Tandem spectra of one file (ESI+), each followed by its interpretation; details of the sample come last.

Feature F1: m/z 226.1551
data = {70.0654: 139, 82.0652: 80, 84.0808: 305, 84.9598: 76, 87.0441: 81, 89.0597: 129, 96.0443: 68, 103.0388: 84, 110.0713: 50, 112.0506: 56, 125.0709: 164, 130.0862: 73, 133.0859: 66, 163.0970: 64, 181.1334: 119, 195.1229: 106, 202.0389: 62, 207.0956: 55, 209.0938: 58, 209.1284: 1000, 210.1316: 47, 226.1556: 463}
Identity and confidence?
Ion formula C11H20N3O2+; adduct and structure open. RT 25 s.
Peaks:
- 226.1556 C11H20N3O2+ precursor
- 209.1284 C11H17N2O2+ (loss of NH3)
- 181.1334 C10H17N2O+ (loss of CH3NO)
- 130.0862 C6H12NO2+ (loss of C5H8N2)
- 125.0709 C6H9N2O+
- 112.0506 C4H6N3O+
- 110.0713 C5H8N3+
- 96.0443 C5H6NO+
- 87.0441 C4H7O2+
- 84.0808 C5H10N+
- 82.0652 C5H8N+
- 70.0654 C4H8N+

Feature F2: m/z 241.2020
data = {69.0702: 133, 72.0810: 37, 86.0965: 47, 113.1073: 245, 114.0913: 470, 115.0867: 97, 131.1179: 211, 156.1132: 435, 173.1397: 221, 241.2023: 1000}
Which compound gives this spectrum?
C12H25N4O+; most likely C12H24N4O as [M+H]+. No structure assigned. Likely class: Carboxylic acids and derivatives. RT 142 s.
Candidates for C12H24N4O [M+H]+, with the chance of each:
- CC(=O)NCCCCNC(N)=NCC=C(C)C, p=0.29
- CC(=O)NCCCCN(CC=C(C)C)C(=N)N, p=0.24
- other, p=0.47
Peaks:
- 241.2023 C12H25N4O+ precursor
- 173.1397 C7H17N4O+ (loss of C5H8)
- 156.1132 C7H14N3O+ (loss of C5H11N)
- 131.1179 C6H15N2O+
- 115.0867 C5H11N2O+
- 114.0913 C6H12NO+
- 113.1073 C6H13N2+
- 86.0965 C5H12N+
- 72.0810 C4H10N+
- 69.0702 C5H9+

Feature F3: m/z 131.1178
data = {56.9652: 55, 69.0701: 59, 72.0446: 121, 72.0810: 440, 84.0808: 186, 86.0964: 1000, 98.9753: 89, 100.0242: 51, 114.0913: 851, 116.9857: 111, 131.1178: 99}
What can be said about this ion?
Ion formula C6H15N2O+; adduct and structure open. RT 17 s.
Candidates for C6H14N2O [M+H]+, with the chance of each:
- N-acetylputrescine, CC(=O)NCCCCN, p=0.18
- N-(5-aminopentyl)formamide, NCCCCCNC=O, p=0.04
- other, p=0.78
Peaks:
- 131.1178 C6H15N2O+ precursor
- 114.0913 C6H12NO+ (loss of NH3)
- 86.0964 C5H12N+ (loss of CH3NO)
- 84.0808 C5H10N+ (loss of CH5NO)
- 72.0810 C4H10N+ (loss of C2H5NO)
- 72.0446 C3H6NO+ (loss of C3H9N)
- 69.0701 C5H9+ (loss of CH6N2O)

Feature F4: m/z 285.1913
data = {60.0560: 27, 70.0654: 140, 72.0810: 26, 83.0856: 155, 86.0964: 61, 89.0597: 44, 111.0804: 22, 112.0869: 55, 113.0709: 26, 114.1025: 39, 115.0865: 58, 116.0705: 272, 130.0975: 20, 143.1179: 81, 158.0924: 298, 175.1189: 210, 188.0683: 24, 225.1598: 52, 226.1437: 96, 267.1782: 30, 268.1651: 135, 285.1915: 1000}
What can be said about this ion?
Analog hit: a known compound | CCCCCCCC(=O)NC(CCCNC(=N)N)C(=O)O | [M+H]+ | delta -16.0313 | -CH4. Formula C13H24N4O3, [M+H]+. The link is tentative. RT 125 s.
Peaks:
- 285.1915 C13H25N4O3+ precursor
- 268.1651 C13H22N3O3+ (loss of NH3)
- 226.1437 C12H20NO3+ (loss of CH5N3)
- 225.1598 C12H21N2O2+ (loss of CH4N2O)
- 175.1189 C6H15N4O2+
- 158.0924 C6H12N3O2+
- 130.0975 C5H12N3O+
- 116.0705 C5H10NO2+
- 115.0865 C5H11N2O+
- 114.1025 C5H12N3+
- 113.0709 C5H9N2O+
- 112.0869 C5H10N3+
- 111.0804 C7H11O+
- 86.0964 C5H12N+
- 72.0810 C4H10N+
- 70.0654 C4H8N+

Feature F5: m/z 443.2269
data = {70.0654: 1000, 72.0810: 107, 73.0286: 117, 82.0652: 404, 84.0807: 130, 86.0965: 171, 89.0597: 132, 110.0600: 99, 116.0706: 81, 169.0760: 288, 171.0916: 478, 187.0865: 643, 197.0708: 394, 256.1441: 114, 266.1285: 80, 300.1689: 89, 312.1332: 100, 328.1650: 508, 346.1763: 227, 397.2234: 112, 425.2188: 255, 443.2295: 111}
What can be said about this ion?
C23H31N4O5+; most likely C23H30N4O5 as [M+H]+. No structure assigned. Likely class: Carboxylic acids and derivatives. RT 134 s.
Peaks:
- 443.2295 C23H31N4O5+ precursor
- 425.2188 C23H29N4O4+ (loss of H2O)
- 397.2234 C22H29N4O3+ (loss of CH2O2)
- 346.1763 C18H24N3O4+ (loss of C5H7NO)
- 328.1650 C18H22N3O3+
- 312.1332 C17H18N3O3+
- 300.1689 C17H22N3O2+
- 266.1285 C16H16N3O+
- 256.1441 C15H18N3O+
- 197.0708 C12H9N2O+
- 187.0865 C11H11N2O+
- 171.0916 C11H11N2+
- 169.0760 C11H9N2+
- 116.0706 C5H10NO2+
- 110.0600 C6H8NO+
- 86.0965 C5H12N+
- 84.0807 C5H10N+
- 82.0652 C5H8N+
- 73.0286 C3H5O2+
- 72.0810 C4H10N+
- 70.0654 C4H8N+

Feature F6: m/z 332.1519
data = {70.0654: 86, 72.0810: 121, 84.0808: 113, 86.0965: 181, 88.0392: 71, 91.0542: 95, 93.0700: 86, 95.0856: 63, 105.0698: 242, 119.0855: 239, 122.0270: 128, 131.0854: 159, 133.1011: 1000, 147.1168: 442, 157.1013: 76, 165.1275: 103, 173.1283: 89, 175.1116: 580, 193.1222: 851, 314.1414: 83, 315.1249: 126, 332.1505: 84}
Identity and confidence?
C15H26NO5S+; most likely C15H25NO5S as [M+H]+. No structure assigned. RT 146 s.
Peaks:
- 332.1505 C15H26NO5S+ precursor
- 315.1249 C15H23O5S+ (loss of NH3)
- 314.1414 C15H24NO4S+ (loss of H2O)
- 193.1222 C12H17O2+
- 175.1116 C12H15O+
- 165.1275 C11H17O+
- 157.1013 C12H13+
- 147.1168 C11H15+
- 131.0854 C10H11+
- 122.0270 C3H8NO2S+
- 119.0855 C9H11+
- 105.0698 C8H9+
- 95.0856 C7H11+
- 93.0700 C7H9+
- 91.0542 C7H7+
- 88.0392 C3H6NO2+
- 86.0965 C5H12N+
- 84.0808 C5H10N+
- 72.0810 C4H10N+
- 70.0654 C4H8N+

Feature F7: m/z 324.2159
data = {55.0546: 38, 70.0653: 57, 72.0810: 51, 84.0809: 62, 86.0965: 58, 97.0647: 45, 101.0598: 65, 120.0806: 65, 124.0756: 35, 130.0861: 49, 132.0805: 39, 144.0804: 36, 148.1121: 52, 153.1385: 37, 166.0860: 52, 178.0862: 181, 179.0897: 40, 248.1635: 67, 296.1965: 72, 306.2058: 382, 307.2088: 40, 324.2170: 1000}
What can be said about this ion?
Best ion formula, uncertain: C18H30NO4+. RT 94 s.
Peaks:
- 324.2170 C18H30NO4+ precursor
- 306.2058 C18H28NO3+ (loss of H2O)
- 296.1965 C17H28O4+•
- 248.1635 C15H22NO2+ (loss of C3H8O2)
- 178.0862 C10H12NO2+
- 166.0860 C9H12NO2+
- 148.1121 C10H14N+
- 144.0804 C10H10N+
- 132.0805 C9H10N+
- 130.0861 C6H12NO2+
- 124.0756 C7H10NO+
- 120.0806 C8H10N+
- 101.0598 C5H9O2+
- 97.0647 C6H9O+
- 86.0965 C5H12N+
- 84.0809 C5H10N+
- 72.0810 C4H10N+
- 70.0653 C4H8N+
- 55.0546 C4H7+

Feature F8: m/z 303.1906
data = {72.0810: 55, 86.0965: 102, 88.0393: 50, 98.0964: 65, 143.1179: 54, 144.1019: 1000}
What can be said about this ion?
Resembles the [M+H]+ spectrum of H-Leu-Ile-OH (CCC(C)C(NC(=O)C(N)CC(C)C)C(=O)O, m/z 245.1860); the precursor differs by +C2H2O2. Likely C14H26N2O5, observed as [M+H]+. The scaffold is a hypothesis. RT 120 s.
Peaks:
- 144.1019 C7H14NO2+
- 86.0965 C5H12N+
- 72.0810 C4H10N+

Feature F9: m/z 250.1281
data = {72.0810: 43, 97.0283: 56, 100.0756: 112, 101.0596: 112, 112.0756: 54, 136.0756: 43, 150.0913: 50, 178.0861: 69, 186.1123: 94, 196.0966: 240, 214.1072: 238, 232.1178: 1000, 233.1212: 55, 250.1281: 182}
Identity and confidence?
Level 3: related to the [M+H]+ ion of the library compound, CC(CO)NC(C=O)C(O)C(O)C(O)CO, with +C (+12.0000 Da). Likely C10H19NO6, observed as [M+H]+. The formula is firmer than the structure. RT 20 s.
Peaks:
- 250.1281 C10H20NO6+ precursor
- 232.1178 C10H18NO5+ (loss of H2O)
- 214.1072 C10H16NO4+ (loss of 2 H2O)
- 196.0966 C10H14NO3+ (loss of 3 H2O)
- 186.1123 C9H16NO3+ (loss of CH2O2 + H2O)
- 178.0861 C10H12NO2+ (loss of H8O4)
- 150.0913 C9H12NO+
- 136.0756 C8H10NO+
- 112.0756 C6H10NO+
- 100.0756 C5H10NO+
- 97.0283 C5H5O2+

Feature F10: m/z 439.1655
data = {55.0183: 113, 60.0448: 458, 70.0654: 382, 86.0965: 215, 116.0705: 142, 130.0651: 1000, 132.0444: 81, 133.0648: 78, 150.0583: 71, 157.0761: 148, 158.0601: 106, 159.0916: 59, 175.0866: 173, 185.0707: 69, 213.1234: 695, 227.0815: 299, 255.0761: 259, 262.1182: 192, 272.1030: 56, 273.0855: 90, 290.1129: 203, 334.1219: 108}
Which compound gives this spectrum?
C19H27N4O6S+; most likely C19H26N4O6S as [M+H]+. No structure assigned. Likely class: Carboxylic acids and derivatives. RT 150 s.
Candidates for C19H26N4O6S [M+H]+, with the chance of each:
- CSCCC(NC(=O)C(CC1(O)C=Nc2ccccc21)NC(=O)C(N)CO)C(=O)O (in silico), p=0.12
- other, p=0.88
Peaks:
- 334.1219 C16H20N3O3S+
- 290.1129 C14H16N3O4+
- 272.1030 C14H14N3O3+
- 262.1182 C13H16N3O3+
- 213.1234 C10H17N2O3+
- 175.0866 C10H11N2O+
- 159.0916 C10H11N2+
- 158.0601 C10H8NO+
- 157.0761 C10H9N2+
- 150.0583 C5H12NO2S+
- 133.0648 C9H9O+
- 132.0444 C8H6NO+
- 130.0651 C9H8N+
- 116.0705 C5H10NO2+
- 86.0965 C5H12N+
- 70.0654 C4H8N+
- 60.0448 C2H6NO+
- 55.0183 C3H3O+

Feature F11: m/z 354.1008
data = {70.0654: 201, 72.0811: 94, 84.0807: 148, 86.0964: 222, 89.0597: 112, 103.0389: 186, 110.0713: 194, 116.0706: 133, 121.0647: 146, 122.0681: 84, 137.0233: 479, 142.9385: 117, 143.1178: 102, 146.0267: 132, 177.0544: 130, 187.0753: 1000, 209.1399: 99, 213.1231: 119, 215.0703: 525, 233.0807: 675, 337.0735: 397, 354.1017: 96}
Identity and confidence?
Ion formula C16H20NO6S+; adduct and structure open. RT 135 s.
Peaks:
- 354.1017 C16H20NO6S+ precursor
- 337.0735 C16H17O6S+ (loss of NH3)
- 233.0807 C13H13O4+
- 215.0703 C13H11O3+
- 187.0753 C12H11O2+
- 177.0544 C10H9O3+
- 146.0267 C5H8NO2S+
- 137.0233 C7H5O3+
- 121.0647 C8H9O+
- 116.0706 C5H10NO2+
- 103.0389 C4H7O3+
- 89.0597 C4H9O2+
- 86.0964 C5H12N+
- 84.0807 C5H10N+
- 72.0811 C4H10N+
- 70.0654 C4H8N+

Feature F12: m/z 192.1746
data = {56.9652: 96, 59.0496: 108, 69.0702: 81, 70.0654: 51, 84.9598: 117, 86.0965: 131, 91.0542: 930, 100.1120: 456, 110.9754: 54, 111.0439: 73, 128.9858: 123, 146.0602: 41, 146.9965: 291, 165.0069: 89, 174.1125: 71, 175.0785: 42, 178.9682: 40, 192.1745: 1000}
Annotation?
Ion formula C13H22N+; adduct and structure open. Likely class: Benzene and substituted derivatives. RT 102 s.
Peaks:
- 192.1745 C13H22N+ precursor
- 100.1120 C6H14N+ (loss of C7H8)
- 91.0542 C7H7+
- 86.0965 C5H12N+
- 70.0654 C4H8N+
- 69.0702 C5H9+

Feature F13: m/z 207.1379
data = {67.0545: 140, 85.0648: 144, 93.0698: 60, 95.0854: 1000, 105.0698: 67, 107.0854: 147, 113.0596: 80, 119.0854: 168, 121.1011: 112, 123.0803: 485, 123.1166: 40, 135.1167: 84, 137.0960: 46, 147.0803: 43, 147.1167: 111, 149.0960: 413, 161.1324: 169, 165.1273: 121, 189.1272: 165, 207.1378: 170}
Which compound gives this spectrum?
Ion formula C13H19O2+; adduct and structure open. RT 152 s.
Candidates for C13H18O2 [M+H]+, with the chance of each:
- 4-Oxo-b-ionone, CC(=O)C=CC1=C(C)C(=O)CCC1(C)C, p=0.08
- 3,5,5-trimethyl-4-[(E)-3-oxobut-1-enyl]cyclohex-2-en-1-one, CC(=O)C=CC1C(C)=CC(=O)CC1(C)C, p=0.05
- other, p=0.87
Peaks:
- 207.1378 C13H19O2+ precursor
- 189.1272 C13H17O+ (loss of H2O)
- 165.1273 C11H17O+ (loss of C2H2O)
- 161.1324 C12H17+ (loss of CH2O2)
- 149.0960 C10H13O+ (loss of C3H6O)
- 147.1167 C11H15+ (loss of C2H4O2)
- 147.0803 C10H11O+ (loss of C3H8O)
- 137.0960 C9H13O+ (loss of C4H6O)
- 135.1167 C10H15+ (loss of C3H4O2)
- 123.1166 C9H15+ (loss of C4H4O2)
- 123.0803 C8H11O+ (loss of C5H8O)
- 121.1011 C9H13+ (loss of C4H6O2)
- 119.0854 C9H11+ (loss of C4H8O2)
- 113.0596 C6H9O2+ (loss of C7H10)
- 107.0854 C8H11+
- 105.0698 C8H9+
- 95.0854 C7H11+
- 93.0698 C7H9+
- 85.0648 C5H9O+
- 67.0545 C5H7+

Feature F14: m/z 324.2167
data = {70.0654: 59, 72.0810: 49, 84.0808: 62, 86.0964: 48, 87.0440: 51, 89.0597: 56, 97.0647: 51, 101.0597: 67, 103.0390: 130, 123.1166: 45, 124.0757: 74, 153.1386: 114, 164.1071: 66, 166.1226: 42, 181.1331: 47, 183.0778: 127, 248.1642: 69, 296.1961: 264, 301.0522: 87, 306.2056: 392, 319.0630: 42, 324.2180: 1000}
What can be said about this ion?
Ion formula C18H30NO4+; adduct and structure open. RT 126 s.
Peaks:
- 324.2180 C18H30NO4+ precursor
- 306.2056 C18H28NO3+ (loss of H2O)
- 248.1642 C15H22NO2+ (loss of C3H8O2)
- 166.1226 C10H16NO+
- 164.1071 C10H14NO+
- 124.0757 C7H10NO+
- 123.1166 C9H15+
- 103.0390 C4H7O3+
- 101.0597 C5H9O2+
- 97.0647 C6H9O+
- 87.0440 C4H7O2+
- 86.0964 C5H12N+
- 84.0808 C5H10N+
- 72.0810 C4H10N+
- 70.0654 C4H8N+

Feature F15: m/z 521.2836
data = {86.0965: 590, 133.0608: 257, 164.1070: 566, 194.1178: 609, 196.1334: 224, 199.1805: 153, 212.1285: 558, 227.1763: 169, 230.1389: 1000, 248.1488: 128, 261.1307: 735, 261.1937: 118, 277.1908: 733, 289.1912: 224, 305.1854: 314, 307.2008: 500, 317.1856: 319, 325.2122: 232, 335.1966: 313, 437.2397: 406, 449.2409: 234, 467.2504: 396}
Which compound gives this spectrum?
C22H41N4O10+; most likely C22H40N4O10 as [M+H]+. No structure assigned. Likely class: Carboxylic acids and derivatives. RT 45 s.
Peaks:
- 467.2504 C22H35N4O7+ (loss of 3 H2O)
- 449.2409 C22H33N4O6+ (loss of H8O4)
- 325.2122 C17H29N2O4+
- 307.2008 C17H27N2O3+
- 277.1908 C16H25N2O2+
- 248.1488 C11H22NO5+
- 230.1389 C11H20NO4+
- 227.1763 C12H23N2O2+
- 212.1285 C11H18NO3+
- 199.1805 C11H23N2O+
- 196.1334 C11H18NO2+
- 194.1178 C11H16NO2+
- 164.1070 C10H14NO+
- 133.0608 C4H9N2O3+
- 86.0965 C5H12N+

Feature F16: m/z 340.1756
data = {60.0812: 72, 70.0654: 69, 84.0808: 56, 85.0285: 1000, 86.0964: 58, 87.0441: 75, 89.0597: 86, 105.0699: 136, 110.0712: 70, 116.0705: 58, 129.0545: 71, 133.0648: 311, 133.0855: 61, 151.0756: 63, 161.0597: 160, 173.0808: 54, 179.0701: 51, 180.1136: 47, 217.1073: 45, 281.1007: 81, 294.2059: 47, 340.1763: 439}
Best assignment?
Ion formula C17H26NO6+; adduct and structure open. Likely class: Fatty Acyls. RT 139 s.
Peaks:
- 340.1763 C17H26NO6+ precursor
- 281.1007 C14H17O6+ (loss of C3H9N)
- 217.1073 C10H17O5+
- 179.0701 C10H11O3+
- 173.0808 C8H13O4+
- 161.0597 C10H9O2+
- 151.0756 C9H11O2+
- 133.0648 C9H9O+
- 129.0545 C6H9O3+
- 116.0705 C5H10NO2+
- 105.0699 C8H9+
- 89.0597 C4H9O2+
- 87.0441 C4H7O2+
- 86.0964 C5H12N+
- 85.0285 C4H5O2+
- 84.0808 C5H10N+
- 70.0654 C4H8N+
- 60.0812 C3H10N+

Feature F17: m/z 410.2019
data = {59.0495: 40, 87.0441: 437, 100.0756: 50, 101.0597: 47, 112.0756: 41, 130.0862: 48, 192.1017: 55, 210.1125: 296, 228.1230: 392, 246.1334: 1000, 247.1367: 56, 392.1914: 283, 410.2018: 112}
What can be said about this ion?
Ion formula C17H32NO10+; adduct and structure open. Likely class: Organooxygen compounds. RT 24 s.
Peaks:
- 410.2018 C17H32NO10+ precursor
- 392.1914 C17H30NO9+ (loss of H2O)
- 246.1334 C11H20NO5+
- 228.1230 C11H18NO4+
- 210.1125 C11H16NO3+
- 192.1017 C11H14NO2+
- 130.0862 C6H12NO2+
- 112.0756 C6H10NO+
- 101.0597 C5H9O2+
- 100.0756 C5H10NO+
- 87.0441 C4H7O2+
- 59.0495 C3H7O+

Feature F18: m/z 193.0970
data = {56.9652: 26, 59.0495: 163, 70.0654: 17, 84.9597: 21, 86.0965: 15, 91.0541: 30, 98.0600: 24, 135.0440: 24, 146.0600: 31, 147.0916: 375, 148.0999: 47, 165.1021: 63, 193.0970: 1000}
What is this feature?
Ion formula C10H13N2O2+; adduct and structure open. RT 116 s.
Candidates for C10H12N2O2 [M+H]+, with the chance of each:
- 1-pyridin-3-ylpyrrolidine-2-carboxylic acid, O=C(O)C1CCCN1c1cccnc1, p=0.07
- 2-(5,6,7,8-tetrahydro-1,8-naphthyridin-2-yl)acetic acid, O=C(O)Cc1ccc2c(n1)NCCC2, p=0.03
- other, p=0.90
Peaks:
- 193.0970 C10H13N2O2+ precursor
- 165.1021 C9H13N2O+ (loss of CO)
- 148.0999 C9H12N2+•
- 147.0916 C9H11N2+ (loss of CH2O2)
- 146.0600 C9H8NO+ (loss of CH5NO)
- 135.0440 C8H7O2+ (loss of C2H6N2)
- 98.0600 C5H8NO+ (loss of C5H5NO)
- 91.0541 C7H7+
- 70.0654 C4H8N+
- 59.0495 C3H7O+

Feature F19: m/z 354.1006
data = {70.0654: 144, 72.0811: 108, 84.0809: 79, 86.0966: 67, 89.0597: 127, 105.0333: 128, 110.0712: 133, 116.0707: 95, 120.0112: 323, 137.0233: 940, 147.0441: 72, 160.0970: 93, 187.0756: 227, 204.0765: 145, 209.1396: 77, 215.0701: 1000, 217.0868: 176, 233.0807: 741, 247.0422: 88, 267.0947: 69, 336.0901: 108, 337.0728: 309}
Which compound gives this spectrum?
Ion formula C16H20NO6S+; adduct and structure open. RT 95 s.
Peaks:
- 337.0728 C16H17O6S+ (loss of NH3)
- 336.0901 C16H18NO5S+ (loss of H2O)
- 247.0422 C13H11O3S+
- 233.0807 C13H13O4+
- 217.0868 C13H13O3+
- 215.0701 C13H11O3+
- 187.0756 C12H11O2+
- 160.0970 C7H14NO3+
- 147.0441 C9H7O2+
- 137.0233 C7H5O3+
- 120.0112 C3H6NO2S+
- 116.0707 C5H10NO2+
- 105.0333 C7H5O+
- 89.0597 C4H9O2+
- 86.0966 C5H12N+
- 84.0809 C5H10N+
- 72.0811 C4H10N+
- 70.0654 C4H8N+

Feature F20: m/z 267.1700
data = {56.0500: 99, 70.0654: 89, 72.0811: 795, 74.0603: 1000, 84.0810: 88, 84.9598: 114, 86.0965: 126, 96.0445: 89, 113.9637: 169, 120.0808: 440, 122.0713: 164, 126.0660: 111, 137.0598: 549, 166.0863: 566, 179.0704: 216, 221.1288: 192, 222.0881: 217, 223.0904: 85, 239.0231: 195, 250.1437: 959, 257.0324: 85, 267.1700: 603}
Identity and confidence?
Ion formula C14H23N2O3+; adduct and structure open. Likely class: Phenols. RT 58 s.
Peaks:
- 267.1700 C14H23N2O3+ precursor
- 250.1437 C14H20NO3+ (loss of NH3)
- 221.1288 C12H17N2O2+ (loss of C2H6O)
- 179.0704 C10H11O3+ (loss of C4H12N2)
- 166.0863 C9H12NO2+
- 137.0598 C8H9O2+
- 120.0808 C8H10N+
- 96.0445 C5H6NO+
- 86.0965 C5H12N+
- 84.0810 C5H10N+
- 74.0603 C3H8NO+
- 72.0811 C4H10N+
- 70.0654 C4H8N+
- 56.0500 C3H6N+

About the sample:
Organism or sample type: Homo sapiens
MS platform: Q Exactive
Study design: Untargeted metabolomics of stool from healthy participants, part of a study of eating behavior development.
Material: stool
Extract: ethanol-water (9:1)
Clinical group: healthy
Method: C18 RP-UHPLC, Q Exactive, positive mode
Data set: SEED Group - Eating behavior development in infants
Tags: Metabolomics
MassIVE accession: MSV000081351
